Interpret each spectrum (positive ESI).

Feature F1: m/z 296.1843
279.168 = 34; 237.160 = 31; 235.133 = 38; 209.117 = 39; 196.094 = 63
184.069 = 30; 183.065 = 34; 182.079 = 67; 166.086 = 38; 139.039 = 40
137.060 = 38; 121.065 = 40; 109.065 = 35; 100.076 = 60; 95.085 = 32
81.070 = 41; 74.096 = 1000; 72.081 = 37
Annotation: Ion formula C16H26NO4+; adduct and structure open. Elutes at 217 s.

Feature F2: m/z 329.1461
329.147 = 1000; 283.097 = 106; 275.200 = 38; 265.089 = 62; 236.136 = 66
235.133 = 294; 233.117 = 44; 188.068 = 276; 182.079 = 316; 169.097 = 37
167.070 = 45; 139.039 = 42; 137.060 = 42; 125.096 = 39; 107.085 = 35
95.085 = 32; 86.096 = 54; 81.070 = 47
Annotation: Fragments: 235.133 C14H19O3+, 188.068 C9H11NNaO2+, 182.079 C7H13NNaO3+, 86.096 C5H12N+. C16H22N2NaO4+; most likely C16H22N2O4 as [M+Na]+. No structure assigned. Elutes at 229 s.

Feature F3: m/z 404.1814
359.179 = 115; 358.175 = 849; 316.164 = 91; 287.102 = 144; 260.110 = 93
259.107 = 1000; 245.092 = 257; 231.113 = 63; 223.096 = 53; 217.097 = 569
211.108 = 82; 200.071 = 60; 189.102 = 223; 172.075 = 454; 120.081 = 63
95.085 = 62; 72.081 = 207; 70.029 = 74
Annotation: Main product ions: 358.175 C19H24N3O4+, 259.107 C14H15N2O3+. C20H26N3O6+; most likely C20H25N3O6 as [M+H]+. No structure assigned. Elutes at 240 s.

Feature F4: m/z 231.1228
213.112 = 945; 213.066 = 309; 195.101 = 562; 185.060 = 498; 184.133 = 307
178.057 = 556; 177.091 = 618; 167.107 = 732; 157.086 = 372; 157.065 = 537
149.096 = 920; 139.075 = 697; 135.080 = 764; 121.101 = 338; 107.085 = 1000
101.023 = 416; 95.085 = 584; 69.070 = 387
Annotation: Level 4: C11H18O5 | [M+H]+. Elutes at 198 s.

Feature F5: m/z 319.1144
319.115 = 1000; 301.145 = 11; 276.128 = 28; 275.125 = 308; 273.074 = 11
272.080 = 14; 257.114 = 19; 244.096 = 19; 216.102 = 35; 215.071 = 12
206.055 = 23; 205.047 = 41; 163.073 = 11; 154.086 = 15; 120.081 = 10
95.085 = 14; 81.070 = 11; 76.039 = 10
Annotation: Fragments: 275.125 C14H20NaO4+, 257.114 C14H18NaO3+, 205.047 C9H10NaO4+. Ion formula C15H20NaO6+; adduct and structure open. Elutes at 221 s.

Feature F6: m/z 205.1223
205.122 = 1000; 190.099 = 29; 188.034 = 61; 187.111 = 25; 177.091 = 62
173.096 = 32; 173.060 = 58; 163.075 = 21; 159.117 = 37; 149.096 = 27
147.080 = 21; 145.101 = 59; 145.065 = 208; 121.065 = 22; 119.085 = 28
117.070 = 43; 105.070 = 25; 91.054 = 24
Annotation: Peaks explained: 177.091 C11H13O2+, 145.101 C11H13+, 145.065 C10H9O+, 117.070 C9H9+. Ion formula C13H17O2+; adduct and structure open. Elutes at 241 s.

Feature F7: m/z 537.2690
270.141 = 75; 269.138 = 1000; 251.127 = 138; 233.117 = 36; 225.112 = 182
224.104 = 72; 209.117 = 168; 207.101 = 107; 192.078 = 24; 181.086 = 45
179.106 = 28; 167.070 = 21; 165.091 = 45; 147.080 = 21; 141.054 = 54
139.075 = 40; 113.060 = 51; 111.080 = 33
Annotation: Fragment formulas: 269.138 C14H21O5+, 251.127 C14H19O4+, 225.112 C12H17O4+, 209.117 C12H17O3+. Ion formula C28H41O10+; adduct and structure open. Class: Pyrans. Elutes at 215 s.

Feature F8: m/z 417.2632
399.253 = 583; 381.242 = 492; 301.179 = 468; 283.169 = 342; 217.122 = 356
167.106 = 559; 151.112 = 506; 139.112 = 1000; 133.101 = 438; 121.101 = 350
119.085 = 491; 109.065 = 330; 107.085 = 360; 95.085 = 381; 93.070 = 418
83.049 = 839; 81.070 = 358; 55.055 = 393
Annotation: Assigned ions: 399.253 C25H35O4+, 167.106 C10H15O2+, 139.112 C9H15O+, 83.049 C5H7O+. Best ion formula, uncertain: C25H37O5+. Elutes at 242 s.

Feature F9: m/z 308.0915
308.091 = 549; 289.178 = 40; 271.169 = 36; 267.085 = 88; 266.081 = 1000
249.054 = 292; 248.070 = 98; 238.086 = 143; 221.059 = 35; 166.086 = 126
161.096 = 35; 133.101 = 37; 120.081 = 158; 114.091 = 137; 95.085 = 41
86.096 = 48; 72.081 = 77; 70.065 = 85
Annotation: Fragment formulas: 266.081 C16H12NO3+, 249.054 C16H9O3+, 238.086 C15H12NO2+. Ion formula C18H14NO4+; adduct and structure open. Elutes at 230 s.

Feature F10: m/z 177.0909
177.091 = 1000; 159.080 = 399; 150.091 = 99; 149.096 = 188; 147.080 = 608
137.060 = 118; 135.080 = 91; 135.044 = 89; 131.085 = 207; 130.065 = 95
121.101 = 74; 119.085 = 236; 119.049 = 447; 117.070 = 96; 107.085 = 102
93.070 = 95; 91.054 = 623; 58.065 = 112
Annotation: Fragments: 159.080 C11H11O+, 147.080 C10H11O+, 119.049 C8H7O+, 91.054 C7H7+. Ion formula C11H13O2+; adduct and structure open. Elutes at 194 s.

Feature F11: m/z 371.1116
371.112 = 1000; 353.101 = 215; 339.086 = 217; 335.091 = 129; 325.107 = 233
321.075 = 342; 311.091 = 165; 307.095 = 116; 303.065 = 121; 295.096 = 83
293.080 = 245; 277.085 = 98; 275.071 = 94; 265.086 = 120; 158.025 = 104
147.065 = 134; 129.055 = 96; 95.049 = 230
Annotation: Ion formula C20H19O7+; adduct and structure open. Elutes at 208 s.

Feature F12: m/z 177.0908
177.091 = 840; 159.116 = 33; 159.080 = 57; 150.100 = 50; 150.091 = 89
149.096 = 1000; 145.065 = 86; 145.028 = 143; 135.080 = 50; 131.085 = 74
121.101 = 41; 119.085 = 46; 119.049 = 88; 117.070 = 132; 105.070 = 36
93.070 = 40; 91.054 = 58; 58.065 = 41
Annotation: Ion formula C11H13O2+; adduct and structure open. Elutes at 249 s.

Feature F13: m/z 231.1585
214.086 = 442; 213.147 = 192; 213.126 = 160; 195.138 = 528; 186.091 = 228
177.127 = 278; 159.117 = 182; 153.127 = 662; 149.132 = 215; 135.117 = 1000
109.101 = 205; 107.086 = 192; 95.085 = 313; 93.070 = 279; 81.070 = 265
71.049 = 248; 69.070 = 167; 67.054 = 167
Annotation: Peaks explained: 195.138 C12H19O2+, 153.127 C10H17O+, 135.117 C10H15+, 95.085 C7H11+. C12H23O4+; most likely C12H22O4 as [M+H]+. No structure assigned. Elutes at 222 s.

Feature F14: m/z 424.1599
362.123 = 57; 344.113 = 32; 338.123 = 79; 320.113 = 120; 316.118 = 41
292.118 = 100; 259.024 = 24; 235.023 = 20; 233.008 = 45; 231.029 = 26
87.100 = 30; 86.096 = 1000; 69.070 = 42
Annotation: C20H26NO9+; most likely C20H25NO9 as [M+H]+. No structure assigned. Elutes at 203 s.

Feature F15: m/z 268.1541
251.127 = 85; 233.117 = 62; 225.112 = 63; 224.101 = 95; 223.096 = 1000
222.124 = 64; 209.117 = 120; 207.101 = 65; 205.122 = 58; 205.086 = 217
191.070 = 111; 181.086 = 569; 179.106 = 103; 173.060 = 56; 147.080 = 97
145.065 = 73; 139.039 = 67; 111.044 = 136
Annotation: Peaks explained: 223.096 C12H15O4+, 205.086 C12H13O3+, 181.086 C10H13O3+. Ion formula C14H22NO4+; adduct and structure open. Elutes at 212 s.

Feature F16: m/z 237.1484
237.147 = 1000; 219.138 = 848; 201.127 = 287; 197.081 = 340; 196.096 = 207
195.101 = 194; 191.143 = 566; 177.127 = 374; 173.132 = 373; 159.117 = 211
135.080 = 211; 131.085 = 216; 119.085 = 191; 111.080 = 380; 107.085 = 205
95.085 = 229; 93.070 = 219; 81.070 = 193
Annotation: Peaks explained: 219.138 C14H19O2+, 191.143 C13H19O+, 111.080 C7H11O+. C14H21O3+; most likely C14H20O3 as [M+H]+. No structure assigned. Elutes at 226 s.

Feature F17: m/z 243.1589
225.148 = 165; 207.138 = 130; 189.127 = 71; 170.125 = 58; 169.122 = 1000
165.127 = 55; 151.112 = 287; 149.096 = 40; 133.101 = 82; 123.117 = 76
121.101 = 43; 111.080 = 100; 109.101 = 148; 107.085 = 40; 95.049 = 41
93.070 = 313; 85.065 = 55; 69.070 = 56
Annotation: Fragment formulas: 169.122 C10H17O2+, 93.070 C7H9+. C13H23O4+; most likely C13H22O4 as [M+H]+. No structure assigned. Elutes at 228 s.

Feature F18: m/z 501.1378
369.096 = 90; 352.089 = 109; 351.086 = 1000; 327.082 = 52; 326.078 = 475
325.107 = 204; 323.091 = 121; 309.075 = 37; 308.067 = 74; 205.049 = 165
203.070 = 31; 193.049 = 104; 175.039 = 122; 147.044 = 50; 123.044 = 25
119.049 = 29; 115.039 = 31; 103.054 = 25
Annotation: Ion formula C25H25O11+; adduct and structure open. Elutes at 220 s.

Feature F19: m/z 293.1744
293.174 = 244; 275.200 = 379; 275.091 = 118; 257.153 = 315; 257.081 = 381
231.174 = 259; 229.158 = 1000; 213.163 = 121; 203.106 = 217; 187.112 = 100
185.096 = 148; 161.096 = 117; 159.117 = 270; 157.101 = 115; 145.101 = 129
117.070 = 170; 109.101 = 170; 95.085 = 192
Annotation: Ion formula C17H25O4+; adduct and structure open. Elutes at 247 s.

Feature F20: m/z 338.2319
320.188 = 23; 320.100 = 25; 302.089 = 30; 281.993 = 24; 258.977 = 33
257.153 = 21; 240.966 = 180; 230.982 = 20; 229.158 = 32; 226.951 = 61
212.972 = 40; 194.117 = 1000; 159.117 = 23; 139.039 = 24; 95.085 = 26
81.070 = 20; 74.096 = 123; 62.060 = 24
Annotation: Ion formula C19H32NO4+; adduct and structure open. Elutes at 248 s.

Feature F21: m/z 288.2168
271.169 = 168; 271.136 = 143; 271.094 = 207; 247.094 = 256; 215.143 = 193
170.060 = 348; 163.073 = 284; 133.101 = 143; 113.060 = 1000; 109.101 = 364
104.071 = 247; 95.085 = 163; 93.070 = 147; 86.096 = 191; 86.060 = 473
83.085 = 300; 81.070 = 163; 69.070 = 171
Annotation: Ion formula C15H30NO4+; adduct and structure open. Elutes at 230 s.

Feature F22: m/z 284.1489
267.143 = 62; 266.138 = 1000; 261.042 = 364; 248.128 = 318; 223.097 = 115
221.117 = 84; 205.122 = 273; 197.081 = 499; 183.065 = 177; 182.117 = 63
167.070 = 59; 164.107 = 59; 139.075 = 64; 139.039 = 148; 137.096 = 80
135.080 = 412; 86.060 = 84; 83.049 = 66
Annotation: Ion formula C14H22NO5+; adduct and structure open. Elutes at 206 s.

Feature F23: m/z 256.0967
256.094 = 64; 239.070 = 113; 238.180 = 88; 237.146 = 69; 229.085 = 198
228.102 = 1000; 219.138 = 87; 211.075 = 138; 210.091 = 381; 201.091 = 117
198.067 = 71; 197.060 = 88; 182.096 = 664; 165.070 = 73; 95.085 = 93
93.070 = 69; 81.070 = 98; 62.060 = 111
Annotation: Ion formula C15H14NO3+; adduct and structure open. Elutes at 236 s.

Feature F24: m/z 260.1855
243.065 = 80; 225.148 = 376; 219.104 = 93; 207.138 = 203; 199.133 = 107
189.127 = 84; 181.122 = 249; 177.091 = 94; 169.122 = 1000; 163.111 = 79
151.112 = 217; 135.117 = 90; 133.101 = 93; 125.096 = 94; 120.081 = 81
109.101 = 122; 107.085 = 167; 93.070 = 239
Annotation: C13H26NO4+; most likely C13H22O4 as [M+NH4]+. No structure assigned. Elutes at 230 s.

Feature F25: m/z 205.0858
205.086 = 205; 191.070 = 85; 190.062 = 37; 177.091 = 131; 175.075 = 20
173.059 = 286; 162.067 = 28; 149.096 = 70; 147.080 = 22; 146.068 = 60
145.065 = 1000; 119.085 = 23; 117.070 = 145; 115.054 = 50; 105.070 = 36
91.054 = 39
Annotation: Peaks explained: 173.059 C11H9O2+, 145.065 C10H9O+, 117.070 C9H9+. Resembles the [M+H-H2O]+ spectrum of Sinapyl alcohol (COc1cc(C=CCO)cc(OC)c1O, m/z 193.0859); the precursor differs by +C. Ion formula C12H13O3+. The formula is firmer than the structure. Elutes at 218 s.

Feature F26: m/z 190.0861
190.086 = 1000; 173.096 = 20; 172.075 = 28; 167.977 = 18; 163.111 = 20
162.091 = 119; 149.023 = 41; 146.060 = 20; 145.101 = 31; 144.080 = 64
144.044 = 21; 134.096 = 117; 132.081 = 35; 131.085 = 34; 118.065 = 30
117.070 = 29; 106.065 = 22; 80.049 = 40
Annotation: Assigned ions: 162.091 C10H12NO+, 134.096 C9H12N+. Ion formula C11H12NO2+; adduct and structure open. Elutes at 238 s.

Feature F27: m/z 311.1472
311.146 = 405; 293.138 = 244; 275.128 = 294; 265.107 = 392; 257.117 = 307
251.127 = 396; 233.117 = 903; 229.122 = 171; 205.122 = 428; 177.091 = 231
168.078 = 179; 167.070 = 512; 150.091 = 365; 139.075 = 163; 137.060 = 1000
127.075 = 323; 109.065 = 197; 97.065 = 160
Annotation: Ion formula C16H23O6+; adduct and structure open. Elutes at 214 s.

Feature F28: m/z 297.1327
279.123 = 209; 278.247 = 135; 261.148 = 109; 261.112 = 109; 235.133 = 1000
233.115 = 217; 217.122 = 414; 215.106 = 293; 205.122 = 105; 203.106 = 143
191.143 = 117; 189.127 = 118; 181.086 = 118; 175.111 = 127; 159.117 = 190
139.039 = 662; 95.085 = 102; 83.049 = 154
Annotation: C15H21O6+; most likely C15H20O6 as [M+H]+. No structure assigned. Elutes at 235 s.

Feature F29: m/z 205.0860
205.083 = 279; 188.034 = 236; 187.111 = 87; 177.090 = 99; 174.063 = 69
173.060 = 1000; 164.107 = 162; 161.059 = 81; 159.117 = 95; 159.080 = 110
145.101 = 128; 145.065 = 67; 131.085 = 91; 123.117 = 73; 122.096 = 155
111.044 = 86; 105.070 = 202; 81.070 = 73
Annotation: Fragment formulas: 173.060 C11H9O2+, 159.080 C11H11O+, 105.070 C8H9+. Ion formula C12H13O3+; adduct and structure open. Elutes at 193 s.

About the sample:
Sample origin: Alternaria
Acquired on: Q Exactive
Study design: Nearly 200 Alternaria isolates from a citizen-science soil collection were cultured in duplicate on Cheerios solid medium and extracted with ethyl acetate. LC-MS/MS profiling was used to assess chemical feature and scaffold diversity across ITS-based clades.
Extract: ethyl acetate
Material: fungal culture extract
Method: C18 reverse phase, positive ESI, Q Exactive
Time: 3 weeks
Data set: Chemical and Genetic Fungal Diversity
Repository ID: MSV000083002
